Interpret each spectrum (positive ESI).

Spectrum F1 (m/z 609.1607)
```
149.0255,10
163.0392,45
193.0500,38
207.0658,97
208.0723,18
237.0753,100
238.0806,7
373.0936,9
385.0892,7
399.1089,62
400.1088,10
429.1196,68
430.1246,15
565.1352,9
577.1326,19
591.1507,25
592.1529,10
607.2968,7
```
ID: C31H29O13+; most likely C31H28O13 as [M+H]+. No structure assigned. Observed at 5.6 min.
Assigned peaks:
- 163.0392 C9H7O3+
- 193.0500 C10H9O4+
- 207.0658 C11H11O4+
- 208.0723 C11H12O4+•
- 237.0753 C12H13O5+
- 373.0936 C19H17O8+
- 399.1089 C21H19O8+
- 400.1088 C28H16O3+•
- 429.1196 C22H21O9+ loss of C9H8O4
- 565.1352 C29H25O12+ loss of C2H4O
- 577.1326 C30H25O12+ loss of CH4O
- 591.1507 C31H27O12+ loss of H2O

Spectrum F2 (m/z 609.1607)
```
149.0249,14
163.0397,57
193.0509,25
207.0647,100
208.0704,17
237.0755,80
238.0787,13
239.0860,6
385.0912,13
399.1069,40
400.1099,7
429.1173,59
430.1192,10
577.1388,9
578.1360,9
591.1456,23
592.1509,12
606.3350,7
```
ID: C31H29O13+; most likely C31H28O13 as [M+H]+. No structure assigned. Observed at 5.6 min.
Assigned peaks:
- 163.0397 C9H7O3+
- 207.0647 C11H11O4+
- 237.0755 C12H13O5+
- 239.0860 C19H11+
- 385.0912 C20H17O8+
- 399.1069 C21H19O8+
- 429.1173 C22H21O9+ loss of C9H8O4

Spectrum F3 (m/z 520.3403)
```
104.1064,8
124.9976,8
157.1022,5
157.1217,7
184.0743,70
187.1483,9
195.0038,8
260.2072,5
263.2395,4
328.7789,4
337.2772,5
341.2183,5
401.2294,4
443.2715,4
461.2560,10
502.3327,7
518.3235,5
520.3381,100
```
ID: Lipid: LPC 18:2 (C26H50NO7P, [M+H]+). The chain is known only by its carbons and double bonds. Observed at 5.6 min.
Assigned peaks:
- 104.1064 C5H14NO+
- 157.1022 C12H13+
- 157.1217 C9H17O2+
- 184.0743 C5H15NO4P+
- 187.1483 C14H19+
- 520.3381 C26H51NO7P+ (precursor)

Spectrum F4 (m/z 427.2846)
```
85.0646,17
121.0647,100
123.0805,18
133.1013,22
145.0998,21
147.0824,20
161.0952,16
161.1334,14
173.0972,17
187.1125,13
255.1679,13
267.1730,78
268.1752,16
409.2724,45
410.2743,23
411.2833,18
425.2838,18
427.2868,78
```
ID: The ion is C27H39O4+. Observed at 5.6 min.
Assigned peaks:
- 85.0646 C5H9O+
- 121.0647 C8H9O+
- 123.0805 C8H11O+
- 133.1013 C10H13+
- 161.1334 C12H17+
- 173.0972 C12H13O+
- 187.1125 C13H15O+
- 409.2724 C27H37O3+ loss of H2O
Structure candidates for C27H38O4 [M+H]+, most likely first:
- CC(CCCC(C)C1C(=O)CC2C3CCC4=CC(=O)C=CC4(C)C3CCC21C)C(=O)O, p=10%
- CC(C)CC(=O)C1(O)OCC23CCC4C(CCC5=CC(=O)C=CC54C)C2CCC3C1C, p=5%
- other, p=85%

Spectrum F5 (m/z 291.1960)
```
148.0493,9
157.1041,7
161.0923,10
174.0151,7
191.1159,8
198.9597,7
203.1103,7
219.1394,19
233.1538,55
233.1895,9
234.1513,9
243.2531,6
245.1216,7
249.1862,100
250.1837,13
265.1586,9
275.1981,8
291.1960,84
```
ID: The ion is C18H27O3+. Observed at 5.6 min.
Assigned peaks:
- 233.1538 C15H21O2+ loss of C3H6O
- 233.1895 C16H25O+ loss of C2H2O2
- 249.1862 C16H25O2+ loss of C2H2O
- 291.1960 C18H27O3+ (precursor)
Structure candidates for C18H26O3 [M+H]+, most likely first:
- Octinoxate, CCCCC(CC)COC(=O)C=Cc1ccc(OC)cc1, p=7%
- COc1cc(C)c(OC(C)=O)c2c1C(C)CCC2C(C)C, p=3%
- other, p=90%

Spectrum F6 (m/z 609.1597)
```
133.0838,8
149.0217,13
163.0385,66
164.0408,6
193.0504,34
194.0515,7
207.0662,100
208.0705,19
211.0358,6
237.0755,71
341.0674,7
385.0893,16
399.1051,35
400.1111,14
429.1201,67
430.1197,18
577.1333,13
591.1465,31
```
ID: C31H29O13+; most likely C31H28O13 as [M+H]+. No structure assigned. Observed at 5.7 min.
Assigned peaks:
- 163.0385 C9H7O3+
- 193.0504 C10H9O4+
- 207.0662 C11H11O4+
- 237.0755 C12H13O5+
- 341.0674 C18H13O7+
- 429.1201 C22H21O9+ loss of C9H8O4
- 430.1197 C29H18O4+•
- 577.1333 C30H25O12+ loss of CH4O

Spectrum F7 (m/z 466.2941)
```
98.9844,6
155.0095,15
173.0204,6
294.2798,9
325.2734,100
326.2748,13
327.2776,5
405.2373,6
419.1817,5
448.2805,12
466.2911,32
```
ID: Lipid: LPE 17:1 (C22H44NO7P, [M+H]+). Observed at 5.7 min.
Assigned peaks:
- 98.9844 H4O4P+
- 173.0204 C3H10O6P+
- 294.2798 C19H36NO+ loss of C3H9O6P
- 325.2734 C20H37O3+ loss of C2H8NO4P
- 466.2911 C22H45NO7P+ (precursor)

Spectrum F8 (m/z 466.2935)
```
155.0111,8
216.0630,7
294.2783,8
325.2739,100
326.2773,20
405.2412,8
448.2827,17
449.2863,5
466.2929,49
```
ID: LPE 17:1, C22H44NO7P, [M+H]+; lysophosphatidylethanolamine by its class-specific fragments. The chain is known only by its carbons and double bonds. Observed at 5.7 min.
Assigned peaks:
- 155.0111 C3H8O5P+
- 216.0630 C5H15NO6P+
- 294.2783 C19H36NO+ loss of C3H9O6P
- 325.2739 C20H37O3+ loss of C2H8NO4P
- 405.2412 C20H38O6P+ loss of C2H7NO
- 448.2827 C22H43NO6P+ loss of H2O
- 466.2929 C22H45NO7P+ (precursor)

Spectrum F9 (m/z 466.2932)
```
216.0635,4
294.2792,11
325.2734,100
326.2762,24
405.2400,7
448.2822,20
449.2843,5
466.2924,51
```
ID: Fragments are those of a lysophosphatidylethanolamine. Mass fits LPE 17:1, C22H44NO7P, as [M+H]+. Observed at 5.7 min.
Assigned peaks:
- 216.0635 C5H15NO6P+
- 294.2792 C19H36NO+ loss of C3H9O6P
- 325.2734 C20H37O3+ loss of C2H8NO4P
- 405.2400 C20H38O6P+ loss of C2H7NO
- 448.2822 C22H43NO6P+ loss of H2O
- 466.2924 C22H45NO7P+ (precursor)

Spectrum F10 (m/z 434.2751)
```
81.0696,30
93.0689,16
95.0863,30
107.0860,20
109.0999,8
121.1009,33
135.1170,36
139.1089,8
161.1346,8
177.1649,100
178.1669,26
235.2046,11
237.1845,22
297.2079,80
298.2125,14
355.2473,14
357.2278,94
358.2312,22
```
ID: The ion is C21H40NO8+. Observed at 5.7 min.
Assigned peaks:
- 81.0696 C6H9+
- 95.0863 C7H11+
- 107.0860 C8H11+
- 121.1009 C9H13+
- 135.1170 C10H15+
- 177.1649 C13H21+
- 237.1845 C15H25O2+ loss of C6H15NO6
- 297.2079 C20H27NO+•
- 355.2473 C20H35O5+ loss of CH5NO3
- 357.2278 C19H33O6+ loss of C2H7NO2

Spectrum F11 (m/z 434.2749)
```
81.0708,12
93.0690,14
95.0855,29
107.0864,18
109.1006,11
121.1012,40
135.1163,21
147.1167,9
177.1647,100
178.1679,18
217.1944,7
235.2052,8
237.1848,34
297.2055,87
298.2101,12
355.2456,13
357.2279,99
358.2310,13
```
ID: C21H40NO8+; most likely C21H36O8 as [M+NH4]+. No structure assigned. Observed at 5.7 min.
Assigned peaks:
- 81.0708 C6H9+
- 93.0690 C7H9+
- 95.0855 C7H11+
- 107.0864 C8H11+
- 109.1006 C8H13+
- 121.1012 C9H13+
- 135.1163 C10H15+
- 147.1167 C11H15+
- 177.1647 C13H21+
- 217.1944 C16H25+
- 235.2052 C16H27O+ loss of C5H13NO7
- 237.1848 C15H25O2+ loss of C6H15NO6
- 297.2055 C17H29O4+ loss of C4H11NO4
- 357.2279 C19H33O6+ loss of C2H7NO2
Structure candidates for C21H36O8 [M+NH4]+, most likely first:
- [7-acetyloxy-4,4-bis(3-acetyloxypropyl)heptyl] acetate, CC(=O)OCCCC(CCCOC(C)=O)(CCCOC(C)=O)CCCOC(C)=O, p=8%
- [(2S,3S,4R)-2,3,4-triacetyloxytridecyl] acetate, CCCCCCCCCC(OC(C)=O)C(OC(C)=O)C(COC(C)=O)OC(C)=O, p=5%
- other, p=87%

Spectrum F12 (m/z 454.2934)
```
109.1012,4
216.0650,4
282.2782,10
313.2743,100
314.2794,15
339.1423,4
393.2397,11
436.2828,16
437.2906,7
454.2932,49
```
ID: [M+H]+ of LPE 16:0, C21H44NO7P (rule-based lipid annotation). Branching and the place of the chain on the backbone are not determined. Observed at 5.8 min.
Assigned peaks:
- 109.1012 C8H13+
- 282.2782 C18H36NO+ loss of C3H9O6P
- 313.2743 C19H37O3+ loss of C2H8NO4P
- 393.2397 C19H38O6P+ loss of C2H7NO
- 436.2828 C21H43NO6P+ loss of H2O
- 454.2932 C21H45NO7P+ (precursor)

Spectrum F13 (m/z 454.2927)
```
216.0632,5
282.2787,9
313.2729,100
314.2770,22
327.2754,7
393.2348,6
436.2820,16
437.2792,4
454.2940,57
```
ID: [M+H]+ of LPE 16:0, C21H44NO7P (rule-based lipid annotation). Observed at 5.8 min.
Assigned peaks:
- 216.0632 C5H15NO6P+
- 282.2787 C18H36NO+ loss of C3H9O6P
- 313.2729 C19H37O3+ loss of C2H8NO4P
- 436.2820 C21H43NO6P+ loss of H2O
- 454.2940 C21H45NO7P+ (precursor)

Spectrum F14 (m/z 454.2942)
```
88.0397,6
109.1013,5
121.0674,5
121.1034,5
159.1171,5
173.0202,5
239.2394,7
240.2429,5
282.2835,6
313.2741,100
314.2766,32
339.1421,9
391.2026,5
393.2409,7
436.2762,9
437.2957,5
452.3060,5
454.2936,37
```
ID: [M+H]+ of LPE 16:0, C21H44NO7P (rule-based lipid annotation). Observed at 5.8 min.
Assigned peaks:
- 88.0397 C3H6NO2+
- 109.1013 C8H13+
- 159.1171 C12H15+
- 173.0202 C3H10O6P+
- 313.2741 C19H37O3+ loss of C2H8NO4P
- 393.2409 C19H38O6P+ loss of C2H7NO
- 454.2936 C21H45NO7P+ (precursor)

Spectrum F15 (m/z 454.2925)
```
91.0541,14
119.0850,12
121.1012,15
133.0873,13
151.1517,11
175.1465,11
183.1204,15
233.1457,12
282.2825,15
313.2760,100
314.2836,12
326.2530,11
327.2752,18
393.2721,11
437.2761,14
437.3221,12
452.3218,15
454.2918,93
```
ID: Fragments are those of a lysophosphatidylethanolamine. Mass fits LPE 16:0, C21H44NO7P, as [M+H]+. Branching and the place of the chain on the backbone are not determined. Observed at 5.8 min.
Assigned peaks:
- 91.0541 C7H7+
- 119.0850 C9H11+
- 121.1012 C9H13+
- 454.2918 C21H45NO7P+ (precursor)

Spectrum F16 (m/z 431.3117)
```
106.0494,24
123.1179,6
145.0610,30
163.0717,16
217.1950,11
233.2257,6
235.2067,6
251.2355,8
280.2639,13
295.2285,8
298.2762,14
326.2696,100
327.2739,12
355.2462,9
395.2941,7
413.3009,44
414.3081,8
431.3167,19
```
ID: C22H43N2O6+; most likely C22H42N2O6 as [M+H]+. No structure assigned. Class: Carboxylic acids and derivatives. Observed at 5.9 min.
Assigned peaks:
- 106.0494 C3H8NO3+
- 123.1179 C9H15+
- 145.0610 C5H9N2O3+
- 163.0717 C5H11N2O4+
- 217.1950 C16H25+
- 233.2257 C17H29+ loss of C5H14N2O6
- 235.2067 C16H27O+ loss of C6H16N2O5
- 280.2639 C18H34NO+ loss of C4H9NO5
- 326.2696 C19H36NO3+ loss of C3H7NO3
- 413.3009 C22H41N2O5+ loss of H2O
- 431.3167 C22H43N2O6+ (precursor)
Structure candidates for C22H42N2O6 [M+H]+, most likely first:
- N-3-hydroxy-13-methyl-hexadecanoyl glycyl-serine, CC(C)CCCCCCCCCCCC(O)CC(=O)NCC(=O)NC(CO)C(=O)O, p=46%
- CCCCCCCCCCCCCCC(O)CC(=O)NCC(=O)NC(CO)C(=O)O (in silico), p=4%
- other, p=50%

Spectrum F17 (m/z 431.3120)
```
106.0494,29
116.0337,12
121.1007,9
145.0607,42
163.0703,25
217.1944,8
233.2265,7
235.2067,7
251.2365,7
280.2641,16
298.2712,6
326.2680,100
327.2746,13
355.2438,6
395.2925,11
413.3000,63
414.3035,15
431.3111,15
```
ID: C22H43N2O6+; most likely C22H42N2O6 as [M+H]+. No structure assigned. Observed at 5.9 min.
Assigned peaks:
- 106.0494 C3H8NO3+
- 116.0337 C4H6NO3+
- 121.1007 C9H13+
- 145.0607 C5H9N2O3+
- 217.1944 C16H25+
- 233.2265 C17H29+ loss of C5H14N2O6
- 235.2067 C16H27O+ loss of C6H16N2O5
- 251.2365 C17H31O+ loss of C5H12N2O5
- 280.2641 C18H34NO+ loss of C4H9NO5
- 326.2680 C19H36NO3+ loss of C3H7NO3
- 395.2925 C22H39N2O4+ loss of 2 H2O
- 413.3000 C22H41N2O5+ loss of H2O
- 431.3111 C22H43N2O6+ (precursor)
Structure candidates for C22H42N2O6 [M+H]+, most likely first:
- N-3-hydroxy-13-methyl-hexadecanoyl glycyl-serine, CC(C)CCCCCCCCCCCC(O)CC(=O)NCC(=O)NC(CO)C(=O)O, p=46%
- CCCCCCCCCCCCCCC(O)CC(=O)NCC(=O)NC(CO)C(=O)O (in silico), p=4%
- other, p=50%

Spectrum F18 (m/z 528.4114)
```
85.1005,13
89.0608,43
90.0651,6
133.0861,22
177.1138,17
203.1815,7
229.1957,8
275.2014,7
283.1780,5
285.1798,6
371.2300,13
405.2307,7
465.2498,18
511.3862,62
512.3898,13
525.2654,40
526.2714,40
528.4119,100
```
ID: C26H58NO9+; most likely C26H54O9 as [M+NH4]+. No structure assigned. Observed at 5.9 min.
Assigned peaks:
- 85.1005 C6H13+
- 89.0608 C4H9O2+
- 133.0861 C6H13O3+
- 229.1957 C17H25+
- 275.2014 C18H27O2+
- 511.3862 C26H55O9+ loss of NH3
- 528.4119 C26H58NO9+ (precursor)
Structure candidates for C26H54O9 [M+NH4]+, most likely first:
- CCCCCCCCCCOCCOCCOCCOCCOCCOCCOCCOCCO, p=45%
- CC(C)CCCCCCCOCCOCCOCCOCCOCCOCCOCCOCCO, p=5%
- CCCCCC(CCC)COCCOCCOCCOCCOCCOCCOCCOCCO, p=4%
- other, p=46%

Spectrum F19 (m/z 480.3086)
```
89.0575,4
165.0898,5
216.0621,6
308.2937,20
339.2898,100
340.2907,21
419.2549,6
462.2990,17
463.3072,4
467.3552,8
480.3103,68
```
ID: Lipid: LPE 18:1 (C23H46NO7P, [M+H]+). The chain is known only by its carbons and double bonds. Observed at 5.9 min.
Assigned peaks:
- 308.2937 C20H38NO+ loss of C3H9O6P
- 339.2898 C21H39O3+ loss of C2H8NO4P
- 419.2549 C21H40O6P+ loss of C2H7NO
- 462.2990 C23H45NO6P+ loss of H2O
- 480.3103 C23H47NO7P+ (precursor)

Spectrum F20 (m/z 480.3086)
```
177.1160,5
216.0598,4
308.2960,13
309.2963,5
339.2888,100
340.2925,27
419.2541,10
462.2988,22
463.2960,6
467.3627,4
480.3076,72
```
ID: lysophosphatidylethanolamine; LPE 18:1; C23H46NO7P; [M+H]+. Double-bond position and branching are not determined. Observed at 5.9 min.
Assigned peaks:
- 308.2960 C20H38NO+ loss of C3H9O6P
- 339.2888 C21H39O3+ loss of C2H8NO4P
- 462.2988 C23H45NO6P+ loss of H2O
- 480.3076 C23H47NO7P+ (precursor)

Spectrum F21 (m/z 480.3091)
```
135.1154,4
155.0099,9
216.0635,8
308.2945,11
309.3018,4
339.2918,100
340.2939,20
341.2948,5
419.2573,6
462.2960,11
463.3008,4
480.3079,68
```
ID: lysophosphatidylethanolamine; LPE 18:1; C23H46NO7P; [M+H]+. Double-bond position and branching are not determined. Observed at 5.9 min.
Assigned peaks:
- 155.0099 C3H8O5P+
- 216.0635 C5H15NO6P+
- 308.2945 C20H38NO+ loss of C3H9O6P
- 419.2573 C21H40O6P+ loss of C2H7NO
- 480.3079 C23H47NO7P+ (precursor)

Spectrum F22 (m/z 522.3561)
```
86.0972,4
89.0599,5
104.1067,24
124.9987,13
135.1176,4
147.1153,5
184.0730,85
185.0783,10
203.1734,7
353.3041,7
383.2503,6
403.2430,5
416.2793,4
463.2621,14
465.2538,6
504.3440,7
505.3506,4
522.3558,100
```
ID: [M+H]+ of LPC 18:1, C26H52NO7P (rule-based lipid annotation). Observed at 6.0 min.
Assigned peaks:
- 86.0972 C5H12N+
- 104.1067 C5H14NO+
- 135.1176 C10H15+
- 184.0730 C5H15NO4P+
- 353.3041 C22H41O3+ loss of C4H12NO4P
- 416.2793 C18H43NO7P+ loss of C8H10
- 504.3440 C26H51NO6P+ loss of H2O
- 522.3558 C26H53NO7P+ (precursor)

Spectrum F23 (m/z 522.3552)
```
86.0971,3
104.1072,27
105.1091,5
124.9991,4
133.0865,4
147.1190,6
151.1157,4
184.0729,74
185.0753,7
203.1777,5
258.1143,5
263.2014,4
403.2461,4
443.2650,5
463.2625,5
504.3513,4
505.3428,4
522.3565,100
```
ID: Level 3: LPC 18:1 | C26H52NO7P | [M+H]+. The chain is known only by its carbons and double bonds. Observed at 6.0 min.
Assigned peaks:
- 86.0971 C5H12N+
- 104.1072 C5H14NO+
- 124.9991 C2H6O4P+
- 184.0729 C5H15NO4P+
- 263.2014 C17H27O2+
- 522.3565 C26H53NO7P+ (precursor)

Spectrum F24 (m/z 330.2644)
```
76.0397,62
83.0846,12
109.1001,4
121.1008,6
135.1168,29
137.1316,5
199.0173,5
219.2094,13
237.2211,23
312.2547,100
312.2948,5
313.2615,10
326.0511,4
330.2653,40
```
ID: Level 3: C18H35NO4 | [M+H]+ | 3-hydroxyhexadecanoyl glycine or isomer | C(CCCCCCCC)CCCCC(O)CC(=O)NCC(=O)O Chain isomers are possible. Observed at 6.0 min.
Assigned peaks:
- 76.0397 C2H6NO2+
- 83.0846 C6H11+
- 121.1008 C9H13+
- 135.1168 C10H15+ loss of C8H21NO4
- 137.1316 C10H17+ loss of C8H19NO4
- 237.2211 C16H29O+ loss of C2H7NO3
- 312.2547 C18H34NO3+ loss of H2O
- 330.2653 C18H36NO4+ (precursor)

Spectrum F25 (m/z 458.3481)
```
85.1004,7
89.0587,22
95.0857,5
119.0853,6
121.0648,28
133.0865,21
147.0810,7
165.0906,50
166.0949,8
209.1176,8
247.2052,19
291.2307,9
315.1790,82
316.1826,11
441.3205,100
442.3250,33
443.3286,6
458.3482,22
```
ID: C25H48NO6+; most likely C25H44O6 as [M+NH4]+. No structure assigned. Observed at 6.4 min.
Assigned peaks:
- 85.1004 C6H13+
- 95.0857 C7H11+
- 119.0853 C9H11+
- 121.0648 C8H9O+
- 147.0810 C10H11O+
- 165.0906 C10H13O2+
- 209.1176 C12H17O3+
- 247.2052 C17H27O+
- 441.3205 C25H45O6+ loss of NH3
- 458.3482 C25H48NO6+ (precursor)
Structure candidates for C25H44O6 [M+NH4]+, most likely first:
- CCCCCCC(C)(C)c1ccc(OCCOCCOCCOCCOCCO)cc1, p=50%
- CCCCCCCCCc1ccc(OCCOCCOCCOCCOCCO)cc1, p=6%
- CCC(C)CCC(CC)c1ccc(OCCOCCOCCOCCOCCO)cc1, p=4%
- CCCCCC(C)(CC)c1ccc(OCCOCCOCCOCCOCCO)cc1, p=4%
- other, p=36%

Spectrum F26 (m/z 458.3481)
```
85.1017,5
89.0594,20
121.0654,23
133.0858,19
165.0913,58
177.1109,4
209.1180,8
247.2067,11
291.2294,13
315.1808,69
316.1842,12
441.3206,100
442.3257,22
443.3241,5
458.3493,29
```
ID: C25H48NO6+; most likely C25H44O6 as [M+NH4]+. No structure assigned. Observed at 6.4 min.
Assigned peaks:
- 85.1017 C6H13+
- 121.0654 C8H9O+
- 165.0913 C10H13O2+
- 209.1180 C12H17O3+
- 247.2067 C17H27O+
- 315.1808 C16H27O6+ loss of C9H21N
- 441.3206 C25H45O6+ loss of NH3
- 458.3493 C25H48NO6+ (precursor)
Structure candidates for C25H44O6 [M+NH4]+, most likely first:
- CCCCCCC(C)(C)c1ccc(OCCOCCOCCOCCOCCO)cc1, p=50%
- CCCCCCCCCc1ccc(OCCOCCOCCOCCOCCO)cc1, p=6%
- CCC(C)CCC(CC)c1ccc(OCCOCCOCCOCCOCCO)cc1, p=4%
- CCCCCC(C)(CC)c1ccc(OCCOCCOCCOCCOCCO)cc1, p=4%
- other, p=36%

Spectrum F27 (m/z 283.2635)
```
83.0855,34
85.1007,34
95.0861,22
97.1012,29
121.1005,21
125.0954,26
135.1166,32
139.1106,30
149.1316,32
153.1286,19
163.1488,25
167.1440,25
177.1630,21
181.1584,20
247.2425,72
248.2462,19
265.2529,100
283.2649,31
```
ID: The ion is C18H35O2+. Observed at 6.4 min.
Assigned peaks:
- 83.0855 C6H11+
- 85.1007 C6H13+ loss of C12H22O2
- 95.0861 C7H11+ loss of C11H24O2
- 97.1012 C7H13+ loss of C11H22O2
- 121.1005 C9H13+ loss of C9H22O2
- 125.0954 C8H13O+ loss of C10H22O
- 135.1166 C10H15+ loss of C8H20O2
- 149.1316 C11H17+ loss of C7H18O2
- 167.1440 C11H19O+ loss of C7H16O
- 181.1584 C12H21O+ loss of C6H14O
- 247.2425 C18H31+ loss of 2 H2O
- 265.2529 C18H33O+ loss of H2O
- 283.2649 C18H35O2+ (precursor)

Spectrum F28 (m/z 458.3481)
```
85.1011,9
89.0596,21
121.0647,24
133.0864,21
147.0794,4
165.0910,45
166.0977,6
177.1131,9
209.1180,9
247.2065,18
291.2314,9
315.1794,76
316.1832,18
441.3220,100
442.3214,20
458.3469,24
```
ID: C25H48NO6+; most likely C25H44O6 as [M+NH4]+. No structure assigned. Observed at 6.4 min.
Assigned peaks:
- 85.1011 C6H13+
- 121.0647 C8H9O+
- 165.0910 C10H13O2+
- 209.1180 C12H17O3+
- 247.2065 C17H27O+
- 315.1794 C16H27O6+ loss of C9H21N
- 441.3220 C25H45O6+ loss of NH3
- 458.3469 C25H48NO6+ (precursor)
Structure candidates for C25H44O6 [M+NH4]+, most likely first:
- CCCCCCC(C)(C)c1ccc(OCCOCCOCCOCCOCCO)cc1, p=50%
- CCCCCCCCCc1ccc(OCCOCCOCCOCCOCCO)cc1, p=6%
- CCC(C)CCC(CC)c1ccc(OCCOCCOCCOCCOCCO)cc1, p=4%
- CCCCCC(C)(CC)c1ccc(OCCOCCOCCOCCOCCO)cc1, p=4%
- other, p=36%

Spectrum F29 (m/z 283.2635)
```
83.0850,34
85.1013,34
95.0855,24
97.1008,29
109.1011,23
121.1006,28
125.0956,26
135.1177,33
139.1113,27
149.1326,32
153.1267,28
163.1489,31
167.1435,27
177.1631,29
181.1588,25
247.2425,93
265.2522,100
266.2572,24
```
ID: The ion is C18H35O2+. Observed at 6.4 min.
Assigned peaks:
- 83.0850 C6H11+
- 85.1013 C6H13+ loss of C12H22O2
- 95.0855 C7H11+ loss of C11H24O2
- 97.1008 C7H13+ loss of C11H22O2
- 109.1011 C8H13+ loss of C10H22O2
- 121.1006 C9H13+ loss of C9H22O2
- 125.0956 C8H13O+ loss of C10H22O
- 135.1177 C10H15+ loss of C8H20O2
- 139.1113 C9H15O+ loss of C9H20O
- 149.1326 C11H17+ loss of C7H18O2
- 153.1267 C10H17O+ loss of C8H18O
- 167.1435 C11H19O+ loss of C7H16O
- 181.1588 C12H21O+ loss of C6H14O
- 247.2425 C18H31+ loss of 2 H2O
- 265.2522 C18H33O+ loss of H2O

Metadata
Sample origin: Homo sapiens
Instrument: maXis
Preparation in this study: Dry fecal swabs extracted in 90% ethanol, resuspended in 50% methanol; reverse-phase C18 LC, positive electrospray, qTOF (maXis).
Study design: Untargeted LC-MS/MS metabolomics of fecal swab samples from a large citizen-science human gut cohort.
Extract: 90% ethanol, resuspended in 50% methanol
Material: feces
Dataset: AmericanGut3K dataset
